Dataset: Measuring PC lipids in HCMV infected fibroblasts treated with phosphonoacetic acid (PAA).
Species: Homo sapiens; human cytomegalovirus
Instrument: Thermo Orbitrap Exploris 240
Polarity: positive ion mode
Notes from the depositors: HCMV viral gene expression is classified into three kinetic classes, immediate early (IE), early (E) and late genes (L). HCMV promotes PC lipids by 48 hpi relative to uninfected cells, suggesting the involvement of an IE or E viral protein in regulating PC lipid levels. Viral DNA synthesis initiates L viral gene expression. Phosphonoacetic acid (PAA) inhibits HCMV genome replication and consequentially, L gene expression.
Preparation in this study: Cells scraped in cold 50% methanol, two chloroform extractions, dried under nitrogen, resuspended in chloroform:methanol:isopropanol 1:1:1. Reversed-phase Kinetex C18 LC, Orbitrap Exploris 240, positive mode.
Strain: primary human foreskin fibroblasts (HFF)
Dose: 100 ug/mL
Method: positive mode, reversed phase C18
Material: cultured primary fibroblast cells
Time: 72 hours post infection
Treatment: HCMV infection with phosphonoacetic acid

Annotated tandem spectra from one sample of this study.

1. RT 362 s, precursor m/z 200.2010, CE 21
# +++ (30-100%)
200.201 [precursor] / 140.143 [C9H18N+]
Ion C12H26NO+, likely [M+H]+ of C12H25NO; structure open.

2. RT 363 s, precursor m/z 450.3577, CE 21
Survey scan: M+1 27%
# +++ (30-100%)
60.081 [C3H10N+]
# ++ (10-30%)
450.357 [precursor]
# + (0-10%)
391.283 [C24H39O4+] / 149.023 [C8H5O3+]
The ion is C27H48NO4+.

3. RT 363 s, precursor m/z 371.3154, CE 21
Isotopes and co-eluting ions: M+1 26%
# +++ (30-100%)
371.315 [precursor] / 147.065 [C6H11O4+] / 129.055 [C6H9O3+] / 111.044 [C6H7O2+]
# ++ (10-30%)
259.191 [C14H27O4+ (*OC(=O)CCCCC(=O)OCC(CC)CCCC)] / 101.060 [C5H9O2+] / 71.086 [C5H11+]
# + (0-10%)
355.069 / 241.180 [C14H25O3+ (*C(=O)CCCCC(=O)OCC(CC)CCCC)] / 57.070 [C4H9+ (*CCCC)]
[M+H]+, C22H42O4, CCCCC(CC)COC(=O)CCCCC(=O)OCC(CC)CCCC, Di(2-ethylhexyl) adipate [level 2]. (Lipids and lipid-like molecules / Fatty Acyls)

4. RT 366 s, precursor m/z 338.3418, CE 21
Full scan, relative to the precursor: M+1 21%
# +++ (30-100%)
338.342 [precursor]
# + (0-10%)
321.315 [C22H41O+] / 303.305 [C22H39+] / 256.263 [C16H34NO+] / 163.148 [C12H19+] / 149.132 [C11H17+] / 135.117 [C10H15+] / 114.091 [C6H12NO+] / 111.117 [C8H15+] / 109.101 [C8H13+] / 100.076 [C5H10NO+] / 97.101 [C7H13+] / 95.086 [C7H11+] / 83.086 [C6H11+] / 81.070 [C6H9+] / 71.085 [C5H11+] / 69.070 [C5H9+] / 57.070 [C4H9+]
Ion C22H44NO+, likely [M+H]+ of C22H43NO; structure open. Class: Fatty Acyls.

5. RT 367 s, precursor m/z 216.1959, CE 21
# +++ (30-100%)
216.196 [precursor] / 198.185 [C12H24NO+] / 184.170 [C11H22NO+]
# ++ (10-30%)
126.128 [C8H16N+]
# + (0-10%)
209.135 / 173.082 / 140.143 [C9H18N+] / 101.919 / 73.071 / 71.023
Ion C12H26NO2+, likely [M+H]+ of C12H25NO2; structure open.

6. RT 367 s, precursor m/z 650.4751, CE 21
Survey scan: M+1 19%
# +++ (30-100%)
184.073 [C5H15NO4P+]
# ++ (10-30%)
185.077
Lipid: PC 26:0 (C34H68NO8P, [M+H]+). Sum composition; the individual chains are not resolved.

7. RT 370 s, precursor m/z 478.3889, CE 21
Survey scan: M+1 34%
# +++ (30-100%)
88.112 [C5H14N+]
# ++ (10-30%)
478.388 [precursor]
# + (0-10%)
71.086 [C5H11+]
Tentative composition C29H52NO4+.

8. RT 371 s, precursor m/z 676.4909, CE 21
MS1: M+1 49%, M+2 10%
# +++ (30-100%)
676.491 [precursor] / 184.073 [C5H15NO4P+]
Lipid PC 28:1 (C36H70NO8P, [M+H]+); chains and positions are not fixed.

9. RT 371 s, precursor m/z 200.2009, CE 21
# +++ (30-100%)
200.201 [precursor] / 140.143 [C9H18N+]
Ion C12H26NO+, likely [M+H]+ of C12H25NO; structure open.

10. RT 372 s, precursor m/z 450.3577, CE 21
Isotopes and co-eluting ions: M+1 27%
# +++ (30-100%)
60.081 [C3H10N+]
# ++ (10-30%)
450.358 [precursor]
# + (0-10%)
391.283 [C24H39O4+]
The ion is C27H48NO4+.

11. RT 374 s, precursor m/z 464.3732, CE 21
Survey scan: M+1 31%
# +++ (30-100%)
74.096 [C4H12N+]
# + (0-10%)
464.375 [precursor]
Tentative composition C28H50NO4+.

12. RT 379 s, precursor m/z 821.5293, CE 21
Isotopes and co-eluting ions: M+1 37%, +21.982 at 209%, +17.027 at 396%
# +++ (30-100%)
821.532 [precursor] / 385.274 [C25H37O3+] / 339.289 [C21H39O3+] / 203.085 [C16H11+]
# ++ (10-30%)
483.247 [C23H41NaO7P+] / 459.248 [C21H41NaO7P+] / 184.074 [C9H12O4+•] / 120.966
# + (0-10%)
363.290 [C23H39O3+] / 339.313 / 294.343 / 283.010 / 237.999 / 231.085 / 202.066 / 201.861 / 179.128 [C8H19O4+] / 85.915
The ion is C44H79NaO10P+. This ion alone may not settle the call.

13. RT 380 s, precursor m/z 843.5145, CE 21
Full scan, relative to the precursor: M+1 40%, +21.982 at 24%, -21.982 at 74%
# +++ (30-100%)
507.248 [C25H41NaO7P+] / 459.248 [C21H41NaO7P+] / 387.290 [C25H39O3+] / 339.289 [C21H39O3+]
# ++ (10-30%)
829.785 / 615.855 / 409.272 / 283.019 [C6H13NaO9P+] / 264.269 / 184.073 [C9H12O4+•] / 120.966 / 115.084 / 111.969
# + (0-10%)
134.829
The ion is C46H77NaO10P+. This ion alone may not settle the call.

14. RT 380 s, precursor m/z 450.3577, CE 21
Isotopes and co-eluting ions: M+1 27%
# +++ (30-100%)
60.081 [C3H10N+]
# ++ (10-30%)
450.358 [precursor]
# + (0-10%)
391.285 [C24H39O4+]
The ion is C27H48NO4+.

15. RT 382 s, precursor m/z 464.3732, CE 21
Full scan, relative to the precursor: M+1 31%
# +++ (30-100%)
74.096 [C4H12N+]
# + (0-10%)
464.373 [precursor]
Tentative composition C28H50NO4+.

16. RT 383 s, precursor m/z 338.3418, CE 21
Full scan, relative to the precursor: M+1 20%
# +++ (30-100%)
338.342 [precursor]
# + (0-10%)
321.315 [C22H41O+] / 303.305 [C22H39+] / 256.263 [C16H34NO+] / 109.101 [C8H13+] / 95.085 [C7H11+] / 83.086 [C6H11+] / 81.070 [C6H9+]
The ion is C22H44NO+. May be an in-source fragment.

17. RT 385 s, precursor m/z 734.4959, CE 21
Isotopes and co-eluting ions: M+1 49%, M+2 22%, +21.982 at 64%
# +++ (30-100%)
549.487 [C35H65O4+]
# ++ (10-30%)
734.493 [precursor] / 184.073
# + (0-10%)
550.492
PS 32:1, C38H72NO10P, [M+H]+; phosphatidylserine by its class-specific fragments.

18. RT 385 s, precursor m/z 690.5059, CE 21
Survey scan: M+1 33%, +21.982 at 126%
# +++ (30-100%)
690.506 [precursor] / 184.073 [C5H15NO4P+]
# + (0-10%)
203.086 [C16H11+]
Fragments are those of a phosphatidylcholine. Mass fits PC 29:1, C37H72NO8P, as [M+H]+.

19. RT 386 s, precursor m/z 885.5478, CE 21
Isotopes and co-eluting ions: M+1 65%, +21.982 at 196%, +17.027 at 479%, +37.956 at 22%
# +++ (30-100%)
625.518
# ++ (10-30%)
339.289 [C21H39O3+]
# + (0-10%)
626.522
Ion C47H82O13P+, likely [M+H]+ of C47H81O13P; structure open. Class: Glycerophospholipids.

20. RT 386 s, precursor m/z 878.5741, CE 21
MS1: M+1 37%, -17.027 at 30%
# +++ (30-100%)
601.518 [C39H69O4+]
# ++ (10-30%)
860.611 / 820.515 / 793.497 / 536.503 [C34H66NO3+] / 518.492 [C34H64NO2+] / 340.293 / 264.269 [C18H34N+] / 102.128
# + (0-10%)
742.546 [C41H76NO10+] / 635.018 / 602.522 / 599.125 / 475.412 / 334.307 / 286.990 / 239.802 / 195.895
The ion is C45H85NO13P+. Class: Glycerophospholipids.

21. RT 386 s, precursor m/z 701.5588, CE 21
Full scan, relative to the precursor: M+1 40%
# +++ (30-100%)
701.559 [precursor] / 184.073 [C5H15NO4P+]
sphingomyelin; SM 34:2;O2; C39H77N2O6P; [M+H]+.

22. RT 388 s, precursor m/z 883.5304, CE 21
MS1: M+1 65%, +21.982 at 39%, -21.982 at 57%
# +++ (30-100%)
883.533 [precursor] / 283.019 [C6H13NaO9P+]
# ++ (10-30%)
601.517
# + (0-10%)
623.501
Ion C45H81NaO13P+, likely [M+Na]+ of C45H81O13P; structure open. Class: Glycerophospholipids.

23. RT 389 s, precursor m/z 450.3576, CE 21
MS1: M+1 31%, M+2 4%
# +++ (30-100%)
60.081 [C3H10N+]
# ++ (10-30%)
450.357 [precursor]
# + (0-10%)
391.284 [C24H39O4+]
The ion is C27H48NO4+.

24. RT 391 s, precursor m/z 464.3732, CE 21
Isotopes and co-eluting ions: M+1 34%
# +++ (30-100%)
74.096 [C4H12N+]
# + (0-10%)
464.373 [precursor] / 203.086
Tentative composition C28H50NO4+.

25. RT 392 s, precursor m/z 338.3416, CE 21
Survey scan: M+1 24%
# +++ (30-100%)
338.342 [precursor]
# + (0-10%)
321.316 [C22H41O+] / 303.305 [C22H39+] / 256.264 [C16H34NO+] / 163.149 [C12H19+] / 149.132 [C11H17+] / 111.117 [C8H15+] / 97.101 [C7H13+] / 83.086 [C6H11+] / 81.070 [C6H9+] / 71.086 [C5H11+] / 69.070 [C5H9+]
The ion is C22H44NO+. May be an in-source fragment.

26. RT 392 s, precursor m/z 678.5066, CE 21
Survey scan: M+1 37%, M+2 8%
# +++ (30-100%)
186.077 / 185.077 / 184.073 [C5H15NO4P+]
# + (0-10%)
620.156 / 416.280 / 378.965 / 190.864 / 187.081 / 90.124
PC 28:0, C36H72NO8P, [M+H]+; phosphatidylcholine by its class-specific fragments.

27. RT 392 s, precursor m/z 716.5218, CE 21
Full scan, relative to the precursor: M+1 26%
# +++ (30-100%)
716.525 [precursor] / 184.073 [C5H15NO4P+]
# + (0-10%)
657.388
The ion is C39H75NO8P+. Class: Glycerophospholipids.

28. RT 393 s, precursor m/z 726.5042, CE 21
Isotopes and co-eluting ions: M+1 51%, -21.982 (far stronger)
# +++ (30-100%)
726.503 [precursor]
# ++ (10-30%)
667.429 [C35H65NaO8P+] / 543.438 [C33H60NaO4+] / 146.982 [C2H5NaO4P+]
# + (0-10%)
521.456 [C33H61O4+] / 184.073 / 102.128 [C6H16N+] / 86.096 [C5H12N+]
The ion is C38H74NNaO8P+. Class: Glycerophospholipids.

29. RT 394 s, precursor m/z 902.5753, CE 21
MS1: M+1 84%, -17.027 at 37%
# +++ (30-100%)
625.518 / 203.085 [C16H11+] / 102.128
# ++ (10-30%)
852.755 / 339.289 [C21H39O3+] / 184.073 [C5H15NO4P+] / 142.824
The ion is C47H85NO13P+. Class: Glycerophospholipids. This ion alone may not settle the call.
